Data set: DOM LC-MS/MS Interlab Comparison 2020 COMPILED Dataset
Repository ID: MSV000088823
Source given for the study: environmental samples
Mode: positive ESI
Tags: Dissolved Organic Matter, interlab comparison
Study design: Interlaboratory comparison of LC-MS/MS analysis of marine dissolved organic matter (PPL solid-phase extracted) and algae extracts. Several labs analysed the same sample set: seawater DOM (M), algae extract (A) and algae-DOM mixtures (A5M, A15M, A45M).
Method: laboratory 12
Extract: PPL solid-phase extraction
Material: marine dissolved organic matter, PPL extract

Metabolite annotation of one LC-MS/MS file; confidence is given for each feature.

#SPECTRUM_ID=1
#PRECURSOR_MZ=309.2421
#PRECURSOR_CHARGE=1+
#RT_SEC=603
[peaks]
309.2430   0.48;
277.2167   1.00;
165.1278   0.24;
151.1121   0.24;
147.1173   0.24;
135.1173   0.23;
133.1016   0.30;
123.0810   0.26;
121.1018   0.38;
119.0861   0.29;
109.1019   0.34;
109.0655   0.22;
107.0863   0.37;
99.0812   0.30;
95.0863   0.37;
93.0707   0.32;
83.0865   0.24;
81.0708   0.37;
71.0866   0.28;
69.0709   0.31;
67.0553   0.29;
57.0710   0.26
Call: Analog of FA 18:3;O; mass difference +14.0157, +CH2. That gives C19H32O3 ([M+H]+). The link is tentative.
Annotated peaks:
  309.2430: C19H33O3+ precursor
  277.2167: C18H29O2+ (loss of CH4O)
  165.1278: C11H17O+ (loss of C8H16O2)
  151.1121: C10H15O+ (loss of C9H18O2)
  147.1173: C11H15+ (loss of C8H18O3)
  135.1173: C10H15+ (loss of C9H18O3)
  119.0861: C9H11+ (loss of C10H22O3)
  109.1019: C8H13+
  109.0655: C7H9O+
  107.0863: C8H11+
  99.0812: C6H11O+
  95.0863: C7H11+
  93.0707: C7H9+
  83.0865: C6H11+
  81.0708: C6H9+
  71.0866: C5H11+
  69.0709: C5H9+
  67.0553: C5H7+
  57.0710: C4H9+

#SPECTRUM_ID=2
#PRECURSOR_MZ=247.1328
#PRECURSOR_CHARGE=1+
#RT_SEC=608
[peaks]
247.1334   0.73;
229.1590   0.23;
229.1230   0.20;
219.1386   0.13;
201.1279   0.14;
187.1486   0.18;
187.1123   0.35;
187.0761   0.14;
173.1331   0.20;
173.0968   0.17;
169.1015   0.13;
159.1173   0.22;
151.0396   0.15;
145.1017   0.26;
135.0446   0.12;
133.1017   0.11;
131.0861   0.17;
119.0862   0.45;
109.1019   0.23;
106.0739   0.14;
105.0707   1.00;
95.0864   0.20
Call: Composition C15H19O3+; not identified further. Confidence 1.00.
Annotated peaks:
  247.1334: C15H19O3+ precursor
  229.1230: C15H17O2+ (loss of H2O)
  219.1386: C14H19O2+ (loss of CO)
  201.1279: C14H17O+ (loss of CH2O2)
  187.1123: C13H15O+ (loss of C2H4O2)
  187.0761: C12H11O2+ (loss of C3H8O)
  173.1331: C13H17+ (loss of C2H2O3)
  173.0968: C12H13O+ (loss of C3H6O2)
  169.1015: C13H13+ (loss of C2H6O3)
  159.1173: C12H15+ (loss of C3H4O3)
  151.0396: C8H7O3+ (loss of C7H12)
  135.0446: C8H7O2+ (loss of C7H12O)
  131.0861: C10H11+ (loss of C5H8O3)
  119.0862: C9H11+ (loss of C6H8O3)
  109.1019: C8H13+ (loss of C7H6O3)
  105.0707: C8H9+ (loss of C7H10O3)
  95.0864: C7H11+ (loss of C8H8O3)

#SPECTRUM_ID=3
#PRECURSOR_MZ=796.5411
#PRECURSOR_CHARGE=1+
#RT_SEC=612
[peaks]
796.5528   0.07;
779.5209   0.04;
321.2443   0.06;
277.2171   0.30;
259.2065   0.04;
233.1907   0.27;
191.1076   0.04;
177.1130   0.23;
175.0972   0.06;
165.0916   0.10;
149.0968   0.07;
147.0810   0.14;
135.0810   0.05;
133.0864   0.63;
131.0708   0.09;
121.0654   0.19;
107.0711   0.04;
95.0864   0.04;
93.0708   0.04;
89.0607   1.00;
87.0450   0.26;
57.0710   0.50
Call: Likely formula C40H74O14 ([M+NH4]+, ion C40H78NO14+). Likely class: Benzene and substituted derivatives. Confidence 0.97.
Ranked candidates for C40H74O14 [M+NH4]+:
  Triton X-100.13, CC(C)(C)CC(C)(C)c1ccc(OCCOCCOCCOCCOCCOCCOCCOCCOCCOCCOCCOCCOCCO)cc1: 0.48
  CCCCCCCCc1ccc(OCCOCCOCCOCCOCCOCCOCCOCCOCCOCCOCCOCCOCCO)cc1: 0.15
  not listed: 0.37
Annotated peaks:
  796.5528: C40H78NO14+ precursor
  779.5209: C40H75O14+ (loss of NH3)
  321.2443: C20H33O3+
  277.2171: C18H29O2+
  259.2065: C18H27O+
  233.1907: C16H25O+
  191.1076: C12H15O2+
  177.1130: C8H17O4+
  175.0972: C8H15O4+
  165.0916: C10H13O2+
  149.0968: C10H13O+
  147.0810: C10H11O+
  131.0708: C6H11O3+
  121.0654: C8H9O+
  89.0607: C4H9O2+
  87.0450: C4H7O2+
  57.0710: C4H9+

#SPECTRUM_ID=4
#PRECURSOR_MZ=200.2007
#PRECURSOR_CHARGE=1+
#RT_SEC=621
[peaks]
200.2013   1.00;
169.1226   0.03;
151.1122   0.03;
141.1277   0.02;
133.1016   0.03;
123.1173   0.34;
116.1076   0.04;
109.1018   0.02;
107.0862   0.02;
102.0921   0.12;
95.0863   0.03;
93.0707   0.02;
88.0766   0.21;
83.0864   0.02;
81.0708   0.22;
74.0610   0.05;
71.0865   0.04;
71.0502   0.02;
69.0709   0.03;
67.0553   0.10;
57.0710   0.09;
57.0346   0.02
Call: Likely formula C12H25NO ([M+H]+, ion C12H26NO+). Confidence 0.94.
Annotated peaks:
  200.2013: C12H26NO+ precursor
  141.1277: C9H17O+ (loss of C3H9N)
  123.1173: C9H15+ (loss of C3H11NO)
  116.1076: C6H14NO+ (loss of C6H12)
  109.1018: C8H13+ (loss of C4H13NO)
  107.0862: C8H11+ (loss of C4H15NO)
  102.0921: C5H12NO+ (loss of C7H14)
  95.0863: C7H11+ (loss of C5H15NO)
  93.0707: C7H9+ (loss of C5H17NO)
  88.0766: C4H10NO+ (loss of C8H16)
  83.0864: C6H11+ (loss of C6H15NO)
  81.0708: C6H9+ (loss of C6H17NO)
  74.0610: C3H8NO+ (loss of C9H18)
  71.0865: C5H11+ (loss of C7H15NO)
  71.0502: C4H7O+ (loss of C8H19N)
  69.0709: C5H9+ (loss of C7H17NO)
  67.0553: C5H7+ (loss of C7H19NO)
  57.0710: C4H9+ (loss of C8H17NO)
  57.0346: C3H5O+ (loss of C9H21N)

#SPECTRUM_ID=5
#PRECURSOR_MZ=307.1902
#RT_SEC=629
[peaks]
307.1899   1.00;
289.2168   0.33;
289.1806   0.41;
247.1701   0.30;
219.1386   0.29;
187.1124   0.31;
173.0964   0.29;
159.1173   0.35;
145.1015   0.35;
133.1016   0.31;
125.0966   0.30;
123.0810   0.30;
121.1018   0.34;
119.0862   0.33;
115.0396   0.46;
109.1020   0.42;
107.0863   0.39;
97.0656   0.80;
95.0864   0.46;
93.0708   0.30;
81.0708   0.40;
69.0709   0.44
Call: No annotation.

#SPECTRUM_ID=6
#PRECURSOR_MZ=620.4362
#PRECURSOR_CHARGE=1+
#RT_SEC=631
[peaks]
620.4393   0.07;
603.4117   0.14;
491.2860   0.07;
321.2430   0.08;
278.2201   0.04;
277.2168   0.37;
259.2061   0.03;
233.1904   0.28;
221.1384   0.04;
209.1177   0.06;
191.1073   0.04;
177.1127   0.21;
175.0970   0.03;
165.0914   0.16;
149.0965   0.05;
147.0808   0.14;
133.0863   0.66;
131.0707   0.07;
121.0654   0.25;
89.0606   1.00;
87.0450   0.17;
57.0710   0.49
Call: Likely formula C32H58O10 ([M+NH4]+, ion C32H62NO10+). Confidence 1.00.
Ranked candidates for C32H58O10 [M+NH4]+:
  Igepal CA, CC(C)(C)CC(C)(C)c1ccc(OCCOCCOCCOCCOCCOCCOCCOCCOCCO)cc1: 0.48
  CCCCCCCCc1ccc(OCCOCCOCCOCCOCCOCCOCCOCCOCCO)cc1: 0.10
  not listed: 0.42
Annotated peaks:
  620.4393: C32H62NO10+ precursor
  603.4117: C32H59O10+ (loss of NH3)
  491.2860: C24H43O10+ (loss of C8H19N)
  321.2430: C20H33O3+
  277.2168: C18H29O2+
  233.1904: C16H25O+
  209.1177: C12H17O3+
  177.1127: C8H17O4+
  165.0914: C10H13O2+
  149.0965: C10H13O+
  147.0808: C10H11O+
  131.0707: C6H11O3+
  121.0654: C8H9O+
  89.0606: C4H9O2+
  87.0450: C4H7O2+
  57.0710: C4H9+

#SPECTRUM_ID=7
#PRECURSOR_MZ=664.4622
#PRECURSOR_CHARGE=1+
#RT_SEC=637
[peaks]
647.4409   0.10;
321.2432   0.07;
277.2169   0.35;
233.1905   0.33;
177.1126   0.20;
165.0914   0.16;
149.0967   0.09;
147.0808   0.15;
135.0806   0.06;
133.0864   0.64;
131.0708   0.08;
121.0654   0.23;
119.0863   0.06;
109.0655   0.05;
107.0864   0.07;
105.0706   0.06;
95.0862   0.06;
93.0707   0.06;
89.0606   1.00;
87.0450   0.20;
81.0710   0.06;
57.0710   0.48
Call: Likely formula C34H62O11 ([M+NH4]+, ion C34H66NO11+). Confidence 0.97.
Ranked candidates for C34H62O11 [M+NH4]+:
  Oxtoxynol-10, CC(C)(C)CC(C)(C)c1ccc(OCCOCCOCCOCCOCCOCCOCCOCCOCCOCCO)cc1: 0.48
  CCCCCCCCc1ccc(OCCOCCOCCOCCOCCOCCOCCOCCOCCOCCO)cc1: 0.10
  not listed: 0.42
Annotated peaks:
  647.4409: C34H63O11+ (loss of NH3)
  321.2432: C20H33O3+
  277.2169: C18H29O2+
  233.1905: C16H25O+
  177.1126: C8H17O4+
  165.0914: C10H13O2+
  149.0967: C10H13O+
  147.0808: C10H11O+
  131.0708: C6H11O3+
  121.0654: C8H9O+
  119.0863: C9H11+
  109.0655: C7H9O+
  107.0864: C8H11+
  105.0706: C8H9+
  95.0862: C7H11+
  93.0707: C7H9+
  89.0606: C4H9O2+
  87.0450: C4H7O2+
  81.0710: C6H9+
  57.0710: C4H9+

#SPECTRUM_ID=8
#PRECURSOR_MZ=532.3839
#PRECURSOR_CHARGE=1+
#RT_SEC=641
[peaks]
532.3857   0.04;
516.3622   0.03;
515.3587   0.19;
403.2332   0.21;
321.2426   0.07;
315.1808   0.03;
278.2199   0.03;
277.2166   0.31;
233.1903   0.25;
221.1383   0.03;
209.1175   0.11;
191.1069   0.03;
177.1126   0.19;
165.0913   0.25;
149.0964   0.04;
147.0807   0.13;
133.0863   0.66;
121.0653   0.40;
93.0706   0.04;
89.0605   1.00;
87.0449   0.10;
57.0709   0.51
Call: Likely formula C28H50O8 ([M+NH4]+, ion C28H54NO8+). Likely class: Benzene and substituted derivatives. Confidence 0.97.
Ranked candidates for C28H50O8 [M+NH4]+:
  CC(C)(C)CC(C)(C)c1ccc(OCCOCCOCCOCCOCCOCCOCCO)cc1: 0.54
  not listed: 0.46
Annotated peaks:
  532.3857: C28H54NO8+ precursor
  515.3587: C28H51O8+ (loss of NH3)
  403.2332: C20H35O8+ (loss of C8H19N)
  277.2166: C18H29O2+
  233.1903: C16H25O+
  209.1175: C12H17O3+
  165.0913: C10H13O2+
  149.0964: C10H13O+
  147.0807: C10H11O+
  121.0653: C8H9O+
  87.0449: C4H7O2+
  57.0709: C4H9+

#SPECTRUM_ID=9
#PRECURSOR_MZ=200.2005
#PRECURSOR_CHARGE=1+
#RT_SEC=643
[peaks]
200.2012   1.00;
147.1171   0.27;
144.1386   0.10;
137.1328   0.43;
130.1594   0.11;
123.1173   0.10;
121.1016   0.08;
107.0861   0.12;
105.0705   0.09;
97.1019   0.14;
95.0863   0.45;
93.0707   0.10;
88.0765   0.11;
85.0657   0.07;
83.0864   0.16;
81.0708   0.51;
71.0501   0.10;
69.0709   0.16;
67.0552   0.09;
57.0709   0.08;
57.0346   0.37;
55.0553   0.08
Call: Composition C12H26NO+; not identified further. Confidence 1.00.
Annotated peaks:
  200.2012: C12H26NO+ precursor
  137.1328: C10H17+ (loss of C2H9NO)
  123.1173: C9H15+ (loss of C3H11NO)
  107.0861: C8H11+ (loss of C4H15NO)
  97.1019: C7H13+ (loss of C5H13NO)
  95.0863: C7H11+ (loss of C5H15NO)
  93.0707: C7H9+ (loss of C5H17NO)
  85.0657: C5H9O+ (loss of C7H17N)
  83.0864: C6H11+ (loss of C6H15NO)
  81.0708: C6H9+ (loss of C6H17NO)
  71.0501: C4H7O+ (loss of C8H19N)
  69.0709: C5H9+ (loss of C7H17NO)
  67.0552: C5H7+ (loss of C7H19NO)
  57.0709: C4H9+ (loss of C8H17NO)
  57.0346: C3H5O+ (loss of C9H21N)
  55.0553: C4H7+ (loss of C8H19NO)

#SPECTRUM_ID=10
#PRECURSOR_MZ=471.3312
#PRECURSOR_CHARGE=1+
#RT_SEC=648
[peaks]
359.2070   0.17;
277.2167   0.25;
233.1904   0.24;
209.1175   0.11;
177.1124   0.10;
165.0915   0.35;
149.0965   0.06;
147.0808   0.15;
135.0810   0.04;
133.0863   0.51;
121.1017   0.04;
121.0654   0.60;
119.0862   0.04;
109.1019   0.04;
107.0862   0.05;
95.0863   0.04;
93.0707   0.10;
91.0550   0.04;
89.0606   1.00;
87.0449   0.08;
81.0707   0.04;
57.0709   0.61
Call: Likely formula C26H46O7 ([M+H]+, ion C26H47O7+). Confidence 0.99.
Ranked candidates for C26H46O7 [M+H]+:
  CC(C)(C)CC(C)(C)c1ccc(OCCOCCOCCOCCOCCOCCO)cc1: 0.47
  CCCCCCCCc1ccc(OCCOCCOCCOCCOCCOCCO)cc1: 0.04
  not listed: 0.49
Annotated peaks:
  359.2070: C18H31O7+ (loss of C8H16)
  277.2167: C18H29O2+ (loss of C8H18O5)
  233.1904: C16H25O+
  209.1175: C12H17O3+
  165.0915: C10H13O2+
  149.0965: C10H13O+
  147.0808: C10H11O+
  121.0654: C8H9O+
  119.0862: C9H11+
  107.0862: C8H11+
  95.0863: C7H11+
  93.0707: C7H9+
  87.0449: C4H7O2+
  57.0709: C4H9+

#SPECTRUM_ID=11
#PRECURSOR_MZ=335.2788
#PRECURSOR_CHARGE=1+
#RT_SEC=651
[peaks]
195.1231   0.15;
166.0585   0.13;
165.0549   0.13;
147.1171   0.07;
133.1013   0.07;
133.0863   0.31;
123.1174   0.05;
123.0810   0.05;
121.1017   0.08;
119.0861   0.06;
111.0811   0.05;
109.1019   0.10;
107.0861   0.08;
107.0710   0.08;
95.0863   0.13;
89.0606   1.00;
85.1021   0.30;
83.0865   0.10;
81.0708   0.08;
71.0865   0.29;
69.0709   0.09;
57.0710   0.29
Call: Likely formula C18H38O5 ([M+H]+, ion C18H39O5+). Likely class: Organooxygen compounds. Confidence 0.96.
Ranked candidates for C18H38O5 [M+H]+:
  2-[2-[2-(2-decoxyethoxy)ethoxy]ethoxy]ethanol, CCCCCCCCCCOCCOCCOCCOCCO: 0.49
  not listed: 0.51
Annotated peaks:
  195.1231: C8H19O5+ (loss of C10H20)
  147.1171: C11H15+ (loss of C7H24O5)
  123.1174: C9H15+
  119.0861: C9H11+
  111.0811: C7H11O+
  109.1019: C8H13+
  107.0861: C8H11+
  107.0710: C4H11O3+
  95.0863: C7H11+
  85.1021: C6H13+
  83.0865: C6H11+
  81.0708: C6H9+
  71.0865: C5H11+
  69.0709: C5H9+
  57.0710: C4H9+

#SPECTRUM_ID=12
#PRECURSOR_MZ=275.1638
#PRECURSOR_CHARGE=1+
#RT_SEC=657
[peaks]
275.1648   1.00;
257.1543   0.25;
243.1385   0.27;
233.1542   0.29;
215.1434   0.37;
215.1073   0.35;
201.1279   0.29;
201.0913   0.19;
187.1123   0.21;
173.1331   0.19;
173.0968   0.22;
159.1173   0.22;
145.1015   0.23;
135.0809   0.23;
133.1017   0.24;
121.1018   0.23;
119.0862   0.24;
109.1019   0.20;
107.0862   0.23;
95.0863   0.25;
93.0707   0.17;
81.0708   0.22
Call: Composition C17H23O3+; not identified further. Confidence 1.00.
Annotated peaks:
  275.1648: C17H23O3+ precursor
  257.1543: C17H21O2+ (loss of H2O)
  243.1385: C16H19O2+ (loss of CH4O)
  233.1542: C15H21O2+ (loss of C2H2O)
  215.1434: C15H19O+ (loss of C2H4O2)
  215.1073: C14H15O2+ (loss of C3H8O)
  201.1279: C14H17O+ (loss of C3H6O2)
  201.0913: C13H13O2+ (loss of C4H10O)
  187.1123: C13H15O+ (loss of C4H8O2)
  173.1331: C13H17+ (loss of C4H6O3)
  173.0968: C12H13O+ (loss of C5H10O2)
  159.1173: C12H15+ (loss of C5H8O3)
  119.0862: C9H11+ (loss of C8H12O3)
  109.1019: C8H13+ (loss of C9H10O3)
  107.0862: C8H11+ (loss of C9H12O3)
  95.0863: C7H11+ (loss of C10H12O3)
  93.0707: C7H9+ (loss of C10H14O3)
  81.0708: C6H9+ (loss of C11H14O3)

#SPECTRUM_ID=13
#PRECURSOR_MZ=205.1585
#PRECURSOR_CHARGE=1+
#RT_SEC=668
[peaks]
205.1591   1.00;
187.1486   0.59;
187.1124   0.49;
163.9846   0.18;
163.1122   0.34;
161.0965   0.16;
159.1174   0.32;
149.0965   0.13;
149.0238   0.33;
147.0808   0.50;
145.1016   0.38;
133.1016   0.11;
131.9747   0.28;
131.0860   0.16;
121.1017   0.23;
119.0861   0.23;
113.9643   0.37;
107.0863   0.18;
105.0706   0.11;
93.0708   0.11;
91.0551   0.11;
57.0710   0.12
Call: Composition C14H21O+; not identified further. Confidence 1.00.
Annotated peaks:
  205.1591: C14H21O+ precursor
  187.1486: C14H19+ (loss of H2O)
  163.1122: C11H15O+ (loss of C3H6)
  161.0965: C11H13O+ (loss of C3H8)
  159.1174: C12H15+ (loss of C2H6O)
  149.0965: C10H13O+ (loss of C4H8)
  147.0808: C10H11O+ (loss of C4H10)
  131.0860: C10H11+ (loss of C4H10O)
  119.0861: C9H11+ (loss of C5H10O)
  107.0863: C8H11+ (loss of C6H10O)
  105.0706: C8H9+ (loss of C6H12O)
  93.0708: C7H9+ (loss of C7H12O)
  91.0551: C7H7+ (loss of C7H14O)
  57.0710: C4H9+ (loss of C10H12O)

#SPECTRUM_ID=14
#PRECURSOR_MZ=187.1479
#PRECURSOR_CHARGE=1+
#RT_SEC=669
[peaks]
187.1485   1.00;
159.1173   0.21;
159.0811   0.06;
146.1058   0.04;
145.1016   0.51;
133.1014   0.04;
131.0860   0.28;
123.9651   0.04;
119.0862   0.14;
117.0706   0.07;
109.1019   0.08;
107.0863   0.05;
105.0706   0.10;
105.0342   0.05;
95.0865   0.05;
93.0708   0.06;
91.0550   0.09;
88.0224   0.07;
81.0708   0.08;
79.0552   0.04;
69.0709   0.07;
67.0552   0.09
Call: Composition C14H19+; not identified further. Confidence 1.00.
Annotated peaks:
  187.1485: C14H19+ precursor
  159.1173: C12H15+ (loss of C2H4)
  131.0860: C10H11+ (loss of C4H8)
  119.0862: C9H11+ (loss of C5H8)
  117.0706: C9H9+ (loss of C5H10)
  109.1019: C8H13+ (loss of C6H6)
  107.0863: C8H11+ (loss of C6H8)
  105.0706: C8H9+ (loss of C6H10)
  95.0865: C7H11+ (loss of C7H8)
  93.0708: C7H9+ (loss of C7H10)
  91.0550: C7H7+ (loss of C7H12)
  81.0708: C6H9+ (loss of C8H10)
  79.0552: C6H7+ (loss of C8H12)
  69.0709: C5H9+ (loss of C9H10)
  67.0552: C5H7+ (loss of C9H12)

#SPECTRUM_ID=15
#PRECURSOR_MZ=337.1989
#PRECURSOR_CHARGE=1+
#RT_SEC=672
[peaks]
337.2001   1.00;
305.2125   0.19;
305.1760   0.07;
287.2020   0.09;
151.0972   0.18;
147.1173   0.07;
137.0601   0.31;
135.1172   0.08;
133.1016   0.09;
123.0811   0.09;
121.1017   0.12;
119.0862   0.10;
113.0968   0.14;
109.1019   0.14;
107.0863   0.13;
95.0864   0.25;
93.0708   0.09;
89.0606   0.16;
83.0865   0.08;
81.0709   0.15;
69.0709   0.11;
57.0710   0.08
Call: Likely formula C17H30O5 ([M+Na]+, ion C17H30NaO5+). This ion alone may not settle the call. Confidence 0.91.
Annotated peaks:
  337.2001: C17H30NaO5+ precursor
  151.0972: C6H15O4+ (loss of C11H15NaO)
  147.1173: C11H15+ (loss of C6H15NaO5)
  137.0601: C8H9O2+
  135.1172: C10H15+
  119.0862: C9H11+
  113.0968: C7H13O+
  109.1019: C8H13+
  107.0863: C8H11+
  95.0864: C7H11+
  93.0708: C7H9+
  83.0865: C6H11+
  81.0709: C6H9+
  69.0709: C5H9+
  57.0710: C4H9+

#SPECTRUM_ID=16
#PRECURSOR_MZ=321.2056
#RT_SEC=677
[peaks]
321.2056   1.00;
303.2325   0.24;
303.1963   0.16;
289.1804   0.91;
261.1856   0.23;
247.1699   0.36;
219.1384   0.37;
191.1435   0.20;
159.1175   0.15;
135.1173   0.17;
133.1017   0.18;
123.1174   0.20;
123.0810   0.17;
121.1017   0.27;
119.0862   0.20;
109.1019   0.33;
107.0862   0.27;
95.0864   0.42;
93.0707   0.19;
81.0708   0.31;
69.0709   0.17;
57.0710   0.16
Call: Unassigned.

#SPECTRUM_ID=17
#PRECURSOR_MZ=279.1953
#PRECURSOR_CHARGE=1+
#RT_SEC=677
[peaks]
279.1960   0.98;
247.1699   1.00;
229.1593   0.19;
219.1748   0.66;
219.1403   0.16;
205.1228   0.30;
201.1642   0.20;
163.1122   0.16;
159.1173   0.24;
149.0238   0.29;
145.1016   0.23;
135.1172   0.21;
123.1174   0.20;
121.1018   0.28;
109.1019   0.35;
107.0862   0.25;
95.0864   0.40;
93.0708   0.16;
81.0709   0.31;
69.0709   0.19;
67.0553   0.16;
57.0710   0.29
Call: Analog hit: Methyl jasmonate | CCC=CCC1C(=O)CCC1CC(=O)OC | [M+H]+ | delta +54.0470 | +C4H6. That gives C17H26O3 ([M+H]+). The link is tentative.
Annotated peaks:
  279.1960: C17H27O3+ precursor
  247.1699: C16H23O2+ (loss of CH4O)
  229.1593: C16H21O+ (loss of CH6O2)
  219.1748: C15H23O+ (loss of C2H4O2)
  205.1228: C13H17O2+ (loss of C4H10O)
  201.1642: C15H21+ (loss of C2H6O3)
  163.1122: C11H15O+ (loss of C6H12O2)
  159.1173: C12H15+ (loss of C5H12O3)
  135.1172: C10H15+ (loss of C7H12O3)
  123.1174: C9H15+ (loss of C8H12O3)
  109.1019: C8H13+ (loss of C9H14O3)
  107.0862: C8H11+ (loss of C9H16O3)
  95.0864: C7H11+ (loss of C10H16O3)
  93.0708: C7H9+ (loss of C10H18O3)
  81.0709: C6H9+ (loss of C11H18O3)
  69.0709: C5H9+
  67.0553: C5H7+
  57.0710: C4H9+

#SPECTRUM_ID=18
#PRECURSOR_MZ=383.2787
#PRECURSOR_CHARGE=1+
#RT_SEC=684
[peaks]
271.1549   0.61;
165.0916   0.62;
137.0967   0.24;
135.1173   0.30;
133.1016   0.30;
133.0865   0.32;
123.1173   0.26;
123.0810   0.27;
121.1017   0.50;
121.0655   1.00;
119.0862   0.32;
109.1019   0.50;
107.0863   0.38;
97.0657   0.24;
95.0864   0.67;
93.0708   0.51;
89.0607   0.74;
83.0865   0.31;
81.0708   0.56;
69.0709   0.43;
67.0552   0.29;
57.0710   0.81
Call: Likely formula C22H38O5 ([M+H]+, ion C22H39O5+). Confidence 1.00.
Ranked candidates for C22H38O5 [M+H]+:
  misoprostol, CCCCC(C)(O)CC=CC1C(O)CC(=O)C1CCCCCCC(=O)OC: 0.16
  not listed: 0.84
Annotated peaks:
  271.1549: C14H23O5+ (loss of C8H16)
  165.0916: C10H13O2+
  137.0967: C9H13O+
  135.1173: C10H15+
  123.1173: C9H15+
  121.0655: C8H9O+
  119.0862: C9H11+
  109.1019: C8H13+
  107.0863: C8H11+
  97.0657: C6H9O+
  95.0864: C7H11+
  93.0708: C7H9+
  83.0865: C6H11+
  81.0708: C6H9+
  69.0709: C5H9+
  67.0552: C5H7+
  57.0710: C4H9+

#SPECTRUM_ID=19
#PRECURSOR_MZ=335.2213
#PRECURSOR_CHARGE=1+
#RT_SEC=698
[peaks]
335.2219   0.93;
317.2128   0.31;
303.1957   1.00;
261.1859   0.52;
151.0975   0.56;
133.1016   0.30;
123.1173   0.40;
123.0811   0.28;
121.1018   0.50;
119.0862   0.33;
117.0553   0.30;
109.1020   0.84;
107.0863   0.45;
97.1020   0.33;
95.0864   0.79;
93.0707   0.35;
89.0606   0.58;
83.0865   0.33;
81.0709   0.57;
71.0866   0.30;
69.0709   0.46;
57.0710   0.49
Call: Composition C20H31O4+; not identified further. Confidence 0.99.
Annotated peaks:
  335.2219: C20H31O4+ precursor
  317.2128: C20H29O3+ (loss of H2O)
  303.1957: C19H27O3+ (loss of CH4O)
  261.1859: C17H25O2+ (loss of C3H6O2)
  151.0975: C6H15O4+ (loss of C14H16)
  123.1173: C9H15+
  119.0862: C9H11+
  117.0553: C5H9O3+
  109.1020: C8H13+
  107.0863: C8H11+
  97.1020: C7H13+
  95.0864: C7H11+
  93.0707: C7H9+
  83.0865: C6H11+
  81.0709: C6H9+
  71.0866: C5H11+
  69.0709: C5H9+
  57.0710: C4H9+

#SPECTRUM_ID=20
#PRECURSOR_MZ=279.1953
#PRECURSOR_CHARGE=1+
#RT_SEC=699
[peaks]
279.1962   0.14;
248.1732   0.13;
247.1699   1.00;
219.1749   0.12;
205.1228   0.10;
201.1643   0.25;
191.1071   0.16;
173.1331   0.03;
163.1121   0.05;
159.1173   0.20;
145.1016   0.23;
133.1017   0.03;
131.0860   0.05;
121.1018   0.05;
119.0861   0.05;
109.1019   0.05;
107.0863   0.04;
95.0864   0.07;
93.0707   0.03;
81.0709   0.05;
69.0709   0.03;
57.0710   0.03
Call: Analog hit: Methyl jasmonate | CCC=CCC1C(=O)CCC1CC(=O)OC | [M+H]+ | delta +54.0470 | +C4H6. So [M+H]+ of C17H26O3. Treat the relationship as a lead only.
Annotated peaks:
  279.1962: C17H27O3+ precursor
  247.1699: C16H23O2+ (loss of CH4O)
  219.1749: C15H23O+ (loss of C2H4O2)
  205.1228: C13H17O2+ (loss of C4H10O)
  201.1643: C15H21+ (loss of C2H6O3)
  191.1071: C12H15O2+ (loss of C5H12O)
  173.1331: C13H17+ (loss of C4H10O3)
  163.1121: C11H15O+ (loss of C6H12O2)
  159.1173: C12H15+ (loss of C5H12O3)
  131.0860: C10H11+ (loss of C7H16O3)
  119.0861: C9H11+ (loss of C8H16O3)
  109.1019: C8H13+ (loss of C9H14O3)
  107.0863: C8H11+ (loss of C9H16O3)
  95.0864: C7H11+ (loss of C10H16O3)
  93.0707: C7H9+ (loss of C10H18O3)
  81.0709: C6H9+ (loss of C11H18O3)
  69.0709: C5H9+
  57.0710: C4H9+

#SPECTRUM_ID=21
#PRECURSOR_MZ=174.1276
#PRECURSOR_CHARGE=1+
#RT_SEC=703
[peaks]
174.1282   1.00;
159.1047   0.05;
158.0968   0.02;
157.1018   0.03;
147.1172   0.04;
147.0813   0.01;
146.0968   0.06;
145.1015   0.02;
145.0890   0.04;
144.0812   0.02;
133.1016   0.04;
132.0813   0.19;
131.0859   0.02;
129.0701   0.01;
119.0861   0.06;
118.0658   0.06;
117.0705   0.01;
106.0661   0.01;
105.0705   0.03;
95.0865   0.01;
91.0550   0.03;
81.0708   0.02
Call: Likely formula C12H15N ([M+H]+, ion C12H16N+). Confidence 0.87.
Ranked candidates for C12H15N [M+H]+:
  2,2,4-Trimethyl-1,2-dihydroquinoline, CC1=CC(C)(C)Nc2ccccc21: 0.45
  C=C(C)C1CC=C(C)C(=CC#N)C1: 0.05
  not listed: 0.50
Annotated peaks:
  174.1282: C12H16N+ precursor
  159.1047: C11H13N+•
  158.0968: C11H12N+ (loss of CH4)
  157.1018: C12H13+ (loss of NH3)
  147.1172: C11H15+ (loss of HCN)
  146.0968: C10H12N+ (loss of C2H4)
  144.0812: C10H10N+ (loss of C2H6)
  132.0813: C9H10N+ (loss of C3H6)
  131.0859: C10H11+ (loss of C2H5N)
  129.0701: C10H9+ (loss of C2H7N)
  119.0861: C9H11+ (loss of C3H5N)
  118.0658: C8H8N+ (loss of C4H8)
  117.0705: C9H9+ (loss of C3H7N)
  106.0661: C7H8N+ (loss of C5H8)
  105.0705: C8H9+ (loss of C4H7N)
  95.0865: C7H11+ (loss of C5H5N)
  91.0550: C7H7+ (loss of C5H9N)
  81.0708: C6H9+ (loss of C6H7N)

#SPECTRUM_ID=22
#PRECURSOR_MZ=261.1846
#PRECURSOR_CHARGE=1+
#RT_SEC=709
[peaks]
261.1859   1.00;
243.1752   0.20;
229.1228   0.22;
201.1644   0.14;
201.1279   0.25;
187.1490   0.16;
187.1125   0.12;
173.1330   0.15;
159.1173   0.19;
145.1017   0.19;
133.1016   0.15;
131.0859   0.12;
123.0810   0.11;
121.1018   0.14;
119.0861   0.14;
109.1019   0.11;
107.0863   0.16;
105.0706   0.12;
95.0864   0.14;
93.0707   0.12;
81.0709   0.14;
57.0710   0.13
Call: Composition C17H25O2+; not identified further. Confidence 1.00.
Annotated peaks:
  261.1859: C17H25O2+ precursor
  243.1752: C17H23O+ (loss of H2O)
  201.1644: C15H21+ (loss of C2H4O2)
  201.1279: C14H17O+ (loss of C3H8O)
  187.1490: C14H19+ (loss of C3H6O2)
  187.1125: C13H15O+ (loss of C4H10O)
  173.1330: C13H17+ (loss of C4H8O2)
  159.1173: C12H15+ (loss of C5H10O2)
  131.0859: C10H11+ (loss of C7H14O2)
  119.0861: C9H11+ (loss of C8H14O2)
  109.1019: C8H13+ (loss of C9H12O2)
  107.0863: C8H11+ (loss of C9H14O2)
  105.0706: C8H9+ (loss of C9H16O2)
  95.0864: C7H11+ (loss of C10H14O2)
  93.0707: C7H9+ (loss of C10H16O2)
  81.0709: C6H9+ (loss of C11H16O2)
  57.0710: C4H9+

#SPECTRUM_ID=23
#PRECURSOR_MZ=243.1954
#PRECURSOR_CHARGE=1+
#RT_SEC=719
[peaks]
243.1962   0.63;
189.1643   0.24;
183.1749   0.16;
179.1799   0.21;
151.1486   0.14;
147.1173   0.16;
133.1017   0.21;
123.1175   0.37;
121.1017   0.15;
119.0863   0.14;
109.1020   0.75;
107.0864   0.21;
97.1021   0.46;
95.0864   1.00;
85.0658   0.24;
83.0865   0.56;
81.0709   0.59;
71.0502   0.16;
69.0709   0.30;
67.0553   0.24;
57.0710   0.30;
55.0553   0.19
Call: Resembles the [M+H]+ spectrum of FA 18:2;O (m/z 297.2424); the precursor differs by -C4H6. Ion C14H27O3+, neutral C14H26O3. The scaffold is a hypothesis.
Annotated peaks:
  243.1962: C14H27O3+ precursor
  189.1643: C14H21+ (loss of 3 H2O)
  147.1173: C11H15+ (loss of C3H12O3)
  123.1175: C9H15+ (loss of C5H12O3)
  119.0863: C9H11+ (loss of C5H16O3)
  109.1020: C8H13+ (loss of C6H14O3)
  107.0864: C8H11+ (loss of C6H16O3)
  97.1021: C7H13+ (loss of C7H14O3)
  95.0864: C7H11+ (loss of C7H16O3)
  85.0658: C5H9O+ (loss of C9H18O2)
  83.0865: C6H11+ (loss of C8H16O3)
  81.0709: C6H9+ (loss of C8H18O3)
  71.0502: C4H7O+ (loss of C10H20O2)
  69.0709: C5H9+ (loss of C9H18O3)
  67.0553: C5H7+ (loss of C9H20O3)
  57.0710: C4H9+ (loss of C10H18O3)
  55.0553: C4H7+ (loss of C10H20O3)

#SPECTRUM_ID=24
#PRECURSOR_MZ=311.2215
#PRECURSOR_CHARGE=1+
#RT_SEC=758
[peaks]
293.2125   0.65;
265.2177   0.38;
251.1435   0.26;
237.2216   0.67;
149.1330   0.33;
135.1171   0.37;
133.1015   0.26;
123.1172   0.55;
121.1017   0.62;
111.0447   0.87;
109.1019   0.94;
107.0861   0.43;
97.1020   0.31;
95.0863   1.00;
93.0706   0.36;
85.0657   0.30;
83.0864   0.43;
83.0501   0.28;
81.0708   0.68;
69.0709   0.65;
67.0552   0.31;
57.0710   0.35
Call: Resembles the [M+H-H2O]+ spectrum of FA 18:1;O2 (m/z 297.2424); the precursor differs by +O -H2. Ion formula C18H31O4+. The formula is firmer than the structure.
Annotated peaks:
  293.2125: C18H29O3+ (loss of H2O)
  149.1330: C11H17+ (loss of C7H14O4)
  135.1171: C10H15+ (loss of C8H16O4)
  123.1172: C9H15+ (loss of C9H16O4)
  111.0447: C6H7O2+
  109.1019: C8H13+
  107.0861: C8H11+
  97.1020: C7H13+
  95.0863: C7H11+
  93.0706: C7H9+
  85.0657: C5H9O+
  83.0864: C6H11+
  83.0501: C5H7O+
  81.0708: C6H9+
  69.0709: C5H9+
  67.0552: C5H7+
  57.0710: C4H9+

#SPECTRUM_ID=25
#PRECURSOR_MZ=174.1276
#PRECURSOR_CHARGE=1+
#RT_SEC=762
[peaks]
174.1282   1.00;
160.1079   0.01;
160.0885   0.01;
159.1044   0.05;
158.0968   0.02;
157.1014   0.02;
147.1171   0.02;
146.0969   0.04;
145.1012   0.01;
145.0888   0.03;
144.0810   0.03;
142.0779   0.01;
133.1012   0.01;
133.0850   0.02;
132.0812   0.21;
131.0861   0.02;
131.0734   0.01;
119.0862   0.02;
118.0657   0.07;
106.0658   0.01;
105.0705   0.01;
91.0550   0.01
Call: C12H15N, [M+H]+: 2,2,4-Trimethyl-1,2-dihydroquinoline or an isomer (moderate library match). CC1=CC(C)(C)Nc2ccccc21. Class: Organoheterocyclic compounds > Quinolines and derivatives.
Annotated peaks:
  174.1282: C12H16N+ precursor
  159.1044: C11H13N+•
  158.0968: C11H12N+ (loss of CH4)
  144.0810: C10H10N+ (loss of C2H6)
  132.0812: C9H10N+ (loss of C3H6)
  118.0657: C8H8N+ (loss of C4H8)
